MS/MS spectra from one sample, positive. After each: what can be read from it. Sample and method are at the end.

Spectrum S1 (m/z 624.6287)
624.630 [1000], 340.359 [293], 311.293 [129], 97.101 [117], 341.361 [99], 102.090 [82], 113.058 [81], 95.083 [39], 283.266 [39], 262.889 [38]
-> Ion formula C40H82NO3+; adduct and structure open. Confidence 0.92. RT 10.8 min.
Peaks:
- 624.630 = precursor
- 340.359 = C22H46NO+
- 311.293 = C20H39O2+
- 97.101 = C7H13+

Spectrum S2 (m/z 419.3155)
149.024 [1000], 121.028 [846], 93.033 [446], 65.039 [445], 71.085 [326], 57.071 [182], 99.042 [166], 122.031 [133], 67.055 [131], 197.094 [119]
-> Formula C26H42O4, ion [M+H]+. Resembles Diisononyl phthalate (CC(C)CCCCCCOC(=O)c1ccccc1C(=O)OCCCCCCC(C)C) but not peak for peak; possibly an isomer. Class: Benzenoids / Benzene and substituted derivatives. RT 10.2 min.
Peaks:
- 149.024 = C8H5O3+
- 121.028 = C7H5O2+
- 93.033 = C6H5O+
- 71.085 = C5H11+
- 65.039 = C5H5+
- 57.071 = C4H9+

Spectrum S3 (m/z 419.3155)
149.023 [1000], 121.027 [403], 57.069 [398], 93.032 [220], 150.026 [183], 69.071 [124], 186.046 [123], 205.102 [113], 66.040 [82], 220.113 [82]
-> Tentative: Diisononyl phthalate (C26H42O4, [M+H]+), CC(C)CCCCCCOC(=O)c1ccccc1C(=O)OCCCCCCC(C)C, or a close isomer. (Benzenoids > Benzene and substituted derivatives). RT 10.4 min.
Peaks:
- 149.023 = C8H5O3+
- 121.027 = C7H5O2+
- 93.032 = C6H5O+
- 57.069 = C4H9+

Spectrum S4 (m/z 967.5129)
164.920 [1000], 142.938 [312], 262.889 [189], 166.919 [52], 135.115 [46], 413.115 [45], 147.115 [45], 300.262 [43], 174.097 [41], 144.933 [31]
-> No confident match or formula. RT 10.2 min.

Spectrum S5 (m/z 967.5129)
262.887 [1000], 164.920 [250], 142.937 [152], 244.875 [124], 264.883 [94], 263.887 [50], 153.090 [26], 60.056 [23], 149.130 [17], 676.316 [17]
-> No annotation. RT 10.2 min.

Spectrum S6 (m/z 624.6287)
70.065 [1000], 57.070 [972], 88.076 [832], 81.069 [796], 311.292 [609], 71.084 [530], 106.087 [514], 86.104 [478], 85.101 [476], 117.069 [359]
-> Ion formula C40H82NO3+; adduct and structure open. Confidence 0.99. RT 10.7 min.
Ranked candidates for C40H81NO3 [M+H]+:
- 2-[2-hydroxyethyl(octadecyl)amino]ethyl octadecanoate, CCCCCCCCCCCCCCCCCCN(CCO)CCOC(=O)CCCCCCCCCCCCCCCCC: 48%
- not listed: 52%
Peaks:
- 106.087 = C4H12NO2+
- 88.076 = C4H10NO+
- 85.101 = C6H13+
- 70.065 = C4H8N+
- 57.070 = C4H9+

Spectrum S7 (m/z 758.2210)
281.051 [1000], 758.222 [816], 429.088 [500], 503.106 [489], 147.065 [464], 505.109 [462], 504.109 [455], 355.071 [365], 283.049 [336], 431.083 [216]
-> No confident match or formula. RT 10.4 min.

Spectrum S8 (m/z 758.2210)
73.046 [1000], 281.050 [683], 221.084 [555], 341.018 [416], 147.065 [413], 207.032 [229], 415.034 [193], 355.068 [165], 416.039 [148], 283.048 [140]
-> No confident match or formula. RT 10.5 min.

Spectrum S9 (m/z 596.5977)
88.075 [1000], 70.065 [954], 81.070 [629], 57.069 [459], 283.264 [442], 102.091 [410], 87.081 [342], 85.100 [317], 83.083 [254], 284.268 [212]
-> Ion formula C38H78NO3+; adduct and structure open. Confidence 0.99. RT 10.3 min.
Peaks:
- 283.264 = C18H35O2+
- 87.081 = C5H11O+
- 85.100 = C6H13+
- 81.070 = C6H9+
- 57.069 = C4H9+

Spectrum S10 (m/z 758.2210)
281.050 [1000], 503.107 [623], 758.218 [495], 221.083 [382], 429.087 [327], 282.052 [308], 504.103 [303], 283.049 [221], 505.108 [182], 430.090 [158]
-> Unknown. RT 10.5 min.

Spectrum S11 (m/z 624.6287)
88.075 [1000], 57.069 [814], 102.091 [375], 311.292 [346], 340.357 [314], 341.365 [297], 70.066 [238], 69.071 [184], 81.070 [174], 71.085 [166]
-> Ion formula C40H82NO3+; adduct and structure open. Class: Fatty Acyls. Confidence 0.99. RT 10.7 min.
Ranked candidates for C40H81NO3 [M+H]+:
- 2-[2-hydroxyethyl(octadecyl)amino]ethyl octadecanoate, CCCCCCCCCCCCCCCCCCN(CCO)CCOC(=O)CCCCCCCCCCCCCCCCC: 48%
- not listed: 52%
Peaks:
- 340.357 = C22H46NO+
- 102.091 = C5H12NO+
- 88.075 = C4H10NO+
- 81.070 = C6H9+
- 71.085 = C5H11+
- 69.071 = C5H9+
- 57.069 = C4H9+

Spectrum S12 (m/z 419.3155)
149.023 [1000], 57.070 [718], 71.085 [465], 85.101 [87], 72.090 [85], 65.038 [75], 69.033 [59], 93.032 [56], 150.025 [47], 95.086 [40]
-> C26H42O4, seen as [M+H]+. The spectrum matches Diisononyl phthalate, CC(C)CCCCCCOC(=O)c1ccccc1C(=O)OCCCCCCC(C)C (MSI level 2). No standard was run, so an isomer is possible. RT 10.2 min.
Peaks:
- 149.023 = C8H5O3+
- 85.101 = C6H13+
- 71.085 = C5H11+
- 57.070 = C4H9+

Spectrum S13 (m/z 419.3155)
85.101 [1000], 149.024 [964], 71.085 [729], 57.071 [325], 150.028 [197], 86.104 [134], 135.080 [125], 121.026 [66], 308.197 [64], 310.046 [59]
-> C26H43O4+ fits the precursor and fragments; [M+H]+ of C26H42O4. Structure not assigned. RT 10.4 min.
Peaks:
- 149.024 = C8H5O3+
- 135.080 = C9H11O+
- 85.101 = C6H13+
- 71.085 = C5H11+
- 57.071 = C4H9+

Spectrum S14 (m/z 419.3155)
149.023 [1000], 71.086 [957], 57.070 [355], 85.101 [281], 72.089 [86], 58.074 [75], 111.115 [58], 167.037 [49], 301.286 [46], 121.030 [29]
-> Best formula C26H42O4 as [M+H]+; not identified further. RT 10.2 min.
Peaks:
- 149.023 = C8H5O3+
- 85.101 = C6H13+
- 71.086 = C5H11+
- 57.070 = C4H9+

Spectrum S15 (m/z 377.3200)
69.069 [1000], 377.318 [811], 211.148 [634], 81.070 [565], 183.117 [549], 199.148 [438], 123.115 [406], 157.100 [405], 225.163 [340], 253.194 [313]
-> Ion formula C28H41+; adduct and structure open. Confidence 0.96. RT 10.6 min.
Peaks:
- 377.318 = precursor
- 253.194 = C19H25+
- 225.163 = C17H21+
- 211.148 = C16H19+
- 199.148 = C15H19+
- 183.117 = C14H15+
- 157.100 = C12H13+
- 81.070 = C6H9+
- 69.069 = C5H9+

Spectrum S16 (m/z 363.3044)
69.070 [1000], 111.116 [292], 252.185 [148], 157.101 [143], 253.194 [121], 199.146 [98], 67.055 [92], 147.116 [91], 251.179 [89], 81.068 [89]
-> Ion formula C27H39+; adduct and structure open. Class: Steroids and steroid derivatives. Confidence 0.99. RT 10.5 min.
Peaks:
- 253.194 = C19H25+
- 251.179 = C19H23+
- 157.101 = C12H13+
- 147.116 = C11H15+
- 111.116 = C8H15+
- 69.070 = C5H9+
- 67.055 = C5H7+

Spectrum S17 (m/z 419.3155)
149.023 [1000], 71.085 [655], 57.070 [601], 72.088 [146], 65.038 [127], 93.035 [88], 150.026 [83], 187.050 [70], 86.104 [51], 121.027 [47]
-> Level 2: Diisononyl phthalate | C26H42O4 | [M+H]+ | CC(C)CCCCCCOC(=O)c1ccccc1C(=O)OCCCCCCC(C)C A positional isomer or stereoisomer could give the same spectrum. Class: Benzenoids / Benzene and substituted derivatives. RT 10.3 min.
Peaks:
- 149.023 = C8H5O3+
- 71.085 = C5H11+
- 65.038 = C5H5+
- 57.070 = C4H9+

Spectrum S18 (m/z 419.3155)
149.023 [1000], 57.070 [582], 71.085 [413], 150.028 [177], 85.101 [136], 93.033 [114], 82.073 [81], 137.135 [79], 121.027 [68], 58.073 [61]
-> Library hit: Diisononyl phthalate; C26H42O4; [M+H]+; CC(C)CCCCCCOC(=O)c1ccccc1C(=O)OCCCCCCC(C)C. No standard was run, so an isomer is possible. (Benzenoids / Benzene and substituted derivatives). RT 10.3 min.
Peaks:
- 149.023 = C8H5O3+
- 93.033 = C6H5O+
- 85.101 = C6H13+
- 71.085 = C5H11+
- 57.070 = C4H9+

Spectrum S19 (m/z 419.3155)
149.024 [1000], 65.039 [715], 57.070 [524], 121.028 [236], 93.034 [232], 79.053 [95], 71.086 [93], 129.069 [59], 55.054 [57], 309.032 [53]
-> Diisononyl phthalate, C26H42O4, [M+H]+, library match (level 2). SMILES CC(C)CCCCCCOC(=O)c1ccccc1C(=O)OCCCCCCC(C)C Stereochemistry is not determined. Belongs to Benzene and substituted derivatives. RT 10.2 min.
Peaks:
- 149.024 = C8H5O3+
- 121.028 = C7H5O2+
- 93.034 = C6H5O+
- 71.086 = C5H11+
- 65.039 = C5H5+
- 57.070 = C4H9+

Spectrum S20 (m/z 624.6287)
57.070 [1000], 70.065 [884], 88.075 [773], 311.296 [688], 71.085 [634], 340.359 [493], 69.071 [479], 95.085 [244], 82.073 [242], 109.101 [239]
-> Ion formula C40H82NO3+; adduct and structure open. Confidence 0.99. RT 10.7 min.
Ranked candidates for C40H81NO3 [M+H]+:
- 2-[2-hydroxyethyl(octadecyl)amino]ethyl octadecanoate, CCCCCCCCCCCCCCCCCCN(CCO)CCOC(=O)CCCCCCCCCCCCCCCCC: 48%
- not listed: 52%
Peaks:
- 340.359 = C22H46NO+
- 109.101 = C8H13+
- 95.085 = C7H11+
- 88.075 = C4H10NO+
- 71.085 = C5H11+
- 70.065 = C4H8N+
- 69.071 = C5H9+
- 57.070 = C4H9+

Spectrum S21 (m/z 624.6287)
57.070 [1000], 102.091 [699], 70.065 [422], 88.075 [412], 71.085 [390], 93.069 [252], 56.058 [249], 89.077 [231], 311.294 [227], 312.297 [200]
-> Ion formula C40H82NO3+; adduct and structure open. Confidence 0.99. RT 10.7 min.
Ranked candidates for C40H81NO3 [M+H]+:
- 2-[2-hydroxyethyl(octadecyl)amino]ethyl octadecanoate, CCCCCCCCCCCCCCCCCCN(CCO)CCOC(=O)CCCCCCCCCCCCCCCCC: 48%
- not listed: 52%
Peaks:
- 311.294 = C20H39O2+
- 102.091 = C5H12NO+
- 88.075 = C4H10NO+
- 71.085 = C5H11+
- 70.065 = C4H8N+
- 57.070 = C4H9+

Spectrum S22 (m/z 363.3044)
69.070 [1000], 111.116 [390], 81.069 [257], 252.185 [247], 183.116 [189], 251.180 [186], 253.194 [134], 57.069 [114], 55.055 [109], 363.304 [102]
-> Ion formula C27H39+; adduct and structure open. Class: Steroids and steroid derivatives. Confidence 0.99. RT 10.5 min.
Peaks:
- 363.304 = precursor
- 253.194 = C19H25+
- 251.180 = C19H23+
- 183.116 = C14H15+
- 111.116 = C8H15+
- 81.069 = C6H9+
- 69.070 = C5H9+
- 57.069 = C4H9+
- 55.055 = C4H7+

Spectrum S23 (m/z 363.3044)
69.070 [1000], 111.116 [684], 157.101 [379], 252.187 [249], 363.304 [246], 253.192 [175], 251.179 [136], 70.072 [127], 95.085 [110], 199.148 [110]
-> Ion formula C27H39+; adduct and structure open. Class: Steroids and steroid derivatives. Confidence 0.99. RT 10.5 min.
Peaks:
- 363.304 = precursor
- 252.187 = C19H24+•
- 251.179 = C19H23+
- 199.148 = C15H19+
- 157.101 = C12H13+
- 95.085 = C7H11+
- 69.070 = C5H9+

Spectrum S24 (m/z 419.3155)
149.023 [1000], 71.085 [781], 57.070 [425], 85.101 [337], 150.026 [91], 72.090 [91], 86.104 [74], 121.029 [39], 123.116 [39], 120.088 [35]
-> C26H42O4, seen as [M+H]+. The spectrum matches Diisononyl phthalate, CC(C)CCCCCCOC(=O)c1ccccc1C(=O)OCCCCCCC(C)C (MSI level 2). Regioisomers cannot be ruled out by MS2. RT 10.2 min.
Peaks:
- 149.023 = C8H5O3+
- 121.029 = C7H5O2+
- 85.101 = C6H13+
- 71.085 = C5H11+
- 57.070 = C4H9+

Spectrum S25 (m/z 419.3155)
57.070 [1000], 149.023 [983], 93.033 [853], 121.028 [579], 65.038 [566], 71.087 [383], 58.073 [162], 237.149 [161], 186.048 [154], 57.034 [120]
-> Diisononyl phthalate, C26H42O4, [M+H]+, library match (level 2). SMILES CC(C)CCCCCCOC(=O)c1ccccc1C(=O)OCCCCCCC(C)C A positional isomer or stereoisomer could give the same spectrum. Belongs to Benzenoids > Benzene and substituted derivatives. RT 10.2 min.
Peaks:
- 149.023 = C8H5O3+
- 121.028 = C7H5O2+
- 93.033 = C6H5O+
- 65.038 = C5H5+
- 57.070 = C4H9+

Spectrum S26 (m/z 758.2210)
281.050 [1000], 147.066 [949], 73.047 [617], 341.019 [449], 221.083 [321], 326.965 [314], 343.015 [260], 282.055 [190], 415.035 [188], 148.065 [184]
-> Unknown. RT 10.4 min.

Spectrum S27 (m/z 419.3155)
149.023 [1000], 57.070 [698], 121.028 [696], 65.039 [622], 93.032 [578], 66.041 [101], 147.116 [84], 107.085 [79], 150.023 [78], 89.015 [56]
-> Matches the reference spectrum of Diisononyl phthalate. Formula C26H42O4, ion [M+H]+, structure C(CCCC(C)C)CCOC(=O)c1ccccc1C(=O)OCCCCCCC(C)C. No standard was run, so an isomer is possible. RT 10.3 min.
Peaks:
- 149.023 = C8H5O3+
- 121.028 = C7H5O2+
- 65.039 = C5H5+
- 57.070 = C4H9+

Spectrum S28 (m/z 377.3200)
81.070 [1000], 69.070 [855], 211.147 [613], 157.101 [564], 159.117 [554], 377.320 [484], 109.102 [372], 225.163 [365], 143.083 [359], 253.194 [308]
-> Ion formula C28H41+; adduct and structure open. Confidence 0.97. RT 10.7 min.
Ranked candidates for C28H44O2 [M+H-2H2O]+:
- 1alpha-hydroxyvitamin D2, C=C1C(=CC=C2CCCC3(C)C2CCC3C(C)C=CC(C)C(C)C)CC(O)CC1O: 10%
- 5,6-Epoxyergosterol, CC(C)C(C)C=CC(C)C1CCC2C3=CC4OC45CC(O)CCC5(C)C3CCC21C: 8%
- CC(C)C(C)C1OC1C(C)C1CCC2C3=CC=C4CC(O)CCC4(C)C3CCC21C: 4%
- not listed: 78%
Peaks:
- 377.320 = precursor
- 253.194 = C19H25+
- 225.163 = C17H21+
- 211.147 = C16H19+
- 159.117 = C12H15+
- 157.101 = C12H13+
- 109.102 = C8H13+
- 81.070 = C6H9+
- 69.070 = C5H9+

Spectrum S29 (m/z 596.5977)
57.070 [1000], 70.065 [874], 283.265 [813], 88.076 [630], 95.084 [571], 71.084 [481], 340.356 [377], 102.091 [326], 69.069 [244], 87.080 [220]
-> Ion formula C38H78NO3+; adduct and structure open. Confidence 0.99. RT 10.3 min.
Peaks:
- 340.356 = C22H46NO+
- 283.265 = C18H35O2+
- 87.080 = C5H11O+
- 71.084 = C5H11+
- 69.069 = C5H9+
- 57.070 = C4H9+

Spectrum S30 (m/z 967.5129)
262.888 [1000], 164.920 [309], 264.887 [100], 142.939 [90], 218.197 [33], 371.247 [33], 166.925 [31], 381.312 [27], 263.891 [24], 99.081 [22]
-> Not annotated. RT 10.2 min.

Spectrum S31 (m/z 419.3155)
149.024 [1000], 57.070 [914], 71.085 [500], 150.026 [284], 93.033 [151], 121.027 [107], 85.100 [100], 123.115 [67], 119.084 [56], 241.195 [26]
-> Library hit: Diisononyl phthalate; C26H42O4; [M+H]+; CC(C)CCCCCCOC(=O)c1ccccc1C(=O)OCCCCCCC(C)C. A positional isomer or stereoisomer could give the same spectrum. RT 10.2 min.
Peaks:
- 149.024 = C8H5O3+
- 93.033 = C6H5O+
- 85.100 = C6H13+
- 71.085 = C5H11+
- 57.070 = C4H9+

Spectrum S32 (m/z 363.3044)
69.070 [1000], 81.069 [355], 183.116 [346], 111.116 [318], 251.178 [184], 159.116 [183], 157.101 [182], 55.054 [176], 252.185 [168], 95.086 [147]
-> Ion formula C27H39+; adduct and structure open. Class: Steroids and steroid derivatives. Confidence 0.99. RT 10.7 min.
Peaks:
- 251.178 = C19H23+
- 183.116 = C14H15+
- 159.116 = C12H15+
- 157.101 = C12H13+
- 111.116 = C8H15+
- 95.086 = C7H11+
- 81.069 = C6H9+
- 69.070 = C5H9+
- 55.054 = C4H7+

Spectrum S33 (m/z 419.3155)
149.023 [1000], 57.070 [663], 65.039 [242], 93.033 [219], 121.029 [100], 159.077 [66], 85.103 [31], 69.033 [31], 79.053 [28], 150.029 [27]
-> Neutral formula C26H42O4 ([M+H]+); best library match Diisononyl phthalate, SMILES CC(C)CCCCCCOC(=O)c1ccccc1C(=O)OCCCCCCC(C)C. A positional isomer or stereoisomer could give the same spectrum. (Benzene and substituted derivatives). RT 10.2 min.
Peaks:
- 149.023 = C8H5O3+
- 121.029 = C7H5O2+
- 93.033 = C6H5O+
- 65.039 = C5H5+
- 57.070 = C4H9+

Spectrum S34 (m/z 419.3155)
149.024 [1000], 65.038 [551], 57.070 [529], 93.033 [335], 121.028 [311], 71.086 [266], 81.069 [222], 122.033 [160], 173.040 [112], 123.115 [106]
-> Level 2: Diisononyl phthalate | C26H42O4 | [M+H]+ | CC(C)CCCCCCOC(=O)c1ccccc1C(=O)OCCCCCCC(C)C A positional isomer or stereoisomer could give the same spectrum. (Benzene and substituted derivatives). RT 10.3 min.
Peaks:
- 149.024 = C8H5O3+
- 121.028 = C7H5O2+
- 93.033 = C6H5O+
- 71.086 = C5H11+
- 65.038 = C5H5+
- 57.070 = C4H9+

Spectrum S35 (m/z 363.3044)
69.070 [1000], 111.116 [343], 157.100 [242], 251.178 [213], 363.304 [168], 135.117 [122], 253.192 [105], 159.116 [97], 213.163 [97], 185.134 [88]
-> Ion formula C27H39+; adduct and structure open. Confidence 0.99. RT 10.4 min.
Peaks:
- 363.304 = precursor
- 213.163 = C16H21+
- 159.116 = C12H15+
- 157.100 = C12H13+
- 135.117 = C10H15+
- 111.116 = C8H15+
- 69.070 = C5H9+

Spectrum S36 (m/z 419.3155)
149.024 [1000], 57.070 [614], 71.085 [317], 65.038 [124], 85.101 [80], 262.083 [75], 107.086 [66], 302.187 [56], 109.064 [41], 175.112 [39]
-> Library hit: Diisononyl phthalate; C26H42O4; [M+H]+; CC(C)CCCCCCOC(=O)c1ccccc1C(=O)OCCCCCCC(C)C. Stereochemistry is not determined. Belongs to Benzene and substituted derivatives. RT 10.3 min.
Peaks:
- 149.024 = C8H5O3+
- 85.101 = C6H13+
- 71.085 = C5H11+
- 65.038 = C5H5+
- 57.070 = C4H9+

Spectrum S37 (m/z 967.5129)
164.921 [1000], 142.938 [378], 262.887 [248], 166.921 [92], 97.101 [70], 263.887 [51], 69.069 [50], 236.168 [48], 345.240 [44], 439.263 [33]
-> Unassigned. RT 10.2 min.

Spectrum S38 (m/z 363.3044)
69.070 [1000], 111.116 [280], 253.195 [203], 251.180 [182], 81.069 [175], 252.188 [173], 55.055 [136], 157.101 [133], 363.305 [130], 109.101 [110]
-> Ion formula C27H39+; adduct and structure open. Confidence 0.99. RT 10.6 min.
Peaks:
- 363.305 = precursor
- 253.195 = C19H25+
- 252.188 = C19H24+•
- 251.180 = C19H23+
- 157.101 = C12H13+
- 111.116 = C8H15+
- 109.101 = C8H13+
- 81.069 = C6H9+
- 69.070 = C5H9+
- 55.055 = C4H7+

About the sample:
Organism or sample type: Tunicata
Instrument: 6545 Q-TOF LC/MS
Preparation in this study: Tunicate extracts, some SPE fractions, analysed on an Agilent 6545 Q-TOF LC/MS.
Sample: material: tunicate; method: Agilent 6545 Q-TOF LC/MS
Dataset: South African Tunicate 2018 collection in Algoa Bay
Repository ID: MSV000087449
